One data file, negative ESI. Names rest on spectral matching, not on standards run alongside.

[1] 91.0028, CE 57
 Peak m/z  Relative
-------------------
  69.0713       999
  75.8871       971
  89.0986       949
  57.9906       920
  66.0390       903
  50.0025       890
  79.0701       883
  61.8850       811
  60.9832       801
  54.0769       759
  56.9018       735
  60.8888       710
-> No confident match or formula. It comes off at 208 s.

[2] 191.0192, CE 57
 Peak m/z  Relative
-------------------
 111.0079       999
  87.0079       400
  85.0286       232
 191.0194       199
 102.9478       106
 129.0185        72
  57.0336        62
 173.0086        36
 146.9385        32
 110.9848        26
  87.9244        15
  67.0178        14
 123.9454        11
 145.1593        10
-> Putatively Citric acid (C6H8O7, [M-H]-): O=C(O)CC(O)(CC(=O)O)C(=O)O. Belongs to Organic acids and derivatives / Carboxylic acids and derivatives. It comes off at 209 s.
Peak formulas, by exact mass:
- 57.0336 C3H5O-
- 85.0286 C4H5O2-
- 87.0079 C3H3O3-
- 111.0079 C5H3O3-
- 129.0185 C5H5O4-
- 173.0086 C6H5O6-
- 191.0194 C6H7O7- precursor

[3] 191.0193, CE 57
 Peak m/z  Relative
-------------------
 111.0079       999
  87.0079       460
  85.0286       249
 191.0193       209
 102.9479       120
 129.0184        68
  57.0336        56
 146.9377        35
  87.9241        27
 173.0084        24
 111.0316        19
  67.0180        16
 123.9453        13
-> [M-H]-, C6H8O7, C(C(=O)O)C(O)(CC(=O)O)C(=O)O, Citric acid [level 2]. Class: Carboxylic acids and derivatives. It comes off at 213 s.
Peak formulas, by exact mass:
- 57.0336 C3H5O-
- 85.0286 C4H5O2-
- 87.0079 C3H3O3-
- 111.0079 C5H3O3-
- 129.0184 C5H5O4-
- 173.0084 C6H5O6-
- 191.0193 C6H7O7- precursor

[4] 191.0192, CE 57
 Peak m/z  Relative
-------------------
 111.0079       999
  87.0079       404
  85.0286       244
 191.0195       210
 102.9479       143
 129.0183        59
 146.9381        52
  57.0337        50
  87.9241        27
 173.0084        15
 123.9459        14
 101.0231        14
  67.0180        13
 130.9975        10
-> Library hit: Citric acid; C6H8O7; [M-H]-; O=C(O)CC(O)(CC(=O)O)C(=O)O. Class: Organic acids and derivatives > Carboxylic acids and derivatives. It comes off at 217 s.
Peak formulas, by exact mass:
- 57.0337 C3H5O-
- 85.0286 C4H5O2-
- 87.0079 C3H3O3-
- 111.0079 C5H3O3-
- 129.0183 C5H5O4-
- 173.0084 C6H5O6-
- 191.0195 C6H7O7- precursor

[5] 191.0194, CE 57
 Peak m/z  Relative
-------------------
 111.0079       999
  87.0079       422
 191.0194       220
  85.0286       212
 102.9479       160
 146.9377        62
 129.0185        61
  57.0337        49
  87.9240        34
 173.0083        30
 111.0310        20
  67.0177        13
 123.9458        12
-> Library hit: Citric acid; C6H8O7; [M-H]-; O=C(O)CC(O)(CC(=O)O)C(=O)O. Belongs to Organic acids and derivatives / Carboxylic acids and derivatives. It comes off at 222 s.
Peak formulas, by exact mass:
- 57.0337 C3H5O-
- 85.0286 C4H5O2-
- 87.0079 C3H3O3-
- 111.0079 C5H3O3-
- 129.0185 C5H5O4-
- 173.0083 C6H5O6-
- 191.0194 C6H7O7- precursor

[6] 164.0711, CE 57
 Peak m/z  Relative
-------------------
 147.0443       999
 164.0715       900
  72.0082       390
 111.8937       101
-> Ion C9H10NO2-, likely [M-H]- of C9H11NO2; structure open. It comes off at 223 s.
Peak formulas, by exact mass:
- 72.0082 C2H2NO2-
- 147.0443 C9H7O2-
- 164.0715 C9H10NO2- precursor

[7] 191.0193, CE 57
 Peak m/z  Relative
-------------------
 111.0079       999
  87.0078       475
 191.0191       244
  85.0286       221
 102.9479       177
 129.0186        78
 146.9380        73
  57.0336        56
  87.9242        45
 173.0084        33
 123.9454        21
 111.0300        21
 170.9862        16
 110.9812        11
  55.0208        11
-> Putatively Citric acid (C6H8O7, [M-H]-): C(O)(CC(=O)O)(CC(=O)O)C(=O)O. Compound class: Organic acids and derivatives / Carboxylic acids and derivatives. It comes off at 226 s.
Peak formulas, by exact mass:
- 57.0336 C3H5O-
- 85.0286 C4H5O2-
- 87.0078 C3H3O3-
- 111.0079 C5H3O3-
- 129.0186 C5H5O4-
- 173.0084 C6H5O6-
- 191.0191 C6H7O7- precursor

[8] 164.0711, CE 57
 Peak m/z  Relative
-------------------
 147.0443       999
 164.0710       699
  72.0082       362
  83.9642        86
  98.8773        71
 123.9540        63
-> Ion C9H10NO2-, likely [M-H]- of C9H11NO2; structure open. It comes off at 227 s.
Structure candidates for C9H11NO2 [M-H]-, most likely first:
- Phenylalanine, NC(Cc1ccccc1)C(=O)O: 36%
- other: 64%
Peak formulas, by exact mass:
- 72.0082 C2H2NO2-
- 147.0443 C9H7O2-
- 164.0710 C9H10NO2- precursor

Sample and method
Acquired on: Thermo Q Exactive HF hybrid Orbitrap
Dose: 20 µM
Run type: medium control
Material: bacterial growth medium
Medium: Brain Heart Infusion
Sample: chromatography: HILIC; ACQUITY UPLC BEH Amide (150 x 2.1mm,1.7um); sample source: bacterial growth media
Data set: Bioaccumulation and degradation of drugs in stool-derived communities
